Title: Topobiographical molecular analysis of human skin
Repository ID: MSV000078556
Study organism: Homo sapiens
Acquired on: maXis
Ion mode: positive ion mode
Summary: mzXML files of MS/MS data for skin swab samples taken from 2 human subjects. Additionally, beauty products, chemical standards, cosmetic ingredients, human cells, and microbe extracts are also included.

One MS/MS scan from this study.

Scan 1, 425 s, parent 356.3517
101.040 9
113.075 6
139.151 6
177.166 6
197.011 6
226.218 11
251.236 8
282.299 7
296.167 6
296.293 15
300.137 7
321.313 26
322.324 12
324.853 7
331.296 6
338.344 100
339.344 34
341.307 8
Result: Composition C22H46NO2+; not identified further.
Ranked candidates for C22H45NO2 [M+H]+: N-butyl-12-hydroxyoctadecanamide, CCCCCCC(O)CCCCCCCCCCC(=O)NCCCC (4%); 6-(hexadecylamino)hexanoic acid, CCCCCCCCCCCCCCCCNCCCCCC(=O)O (4%); N-(4-hydroxybutyl)octadecanamide, CCCCCCCCCCCCCCCCCC(=O)NCCCCO (3%); none of these (89%)
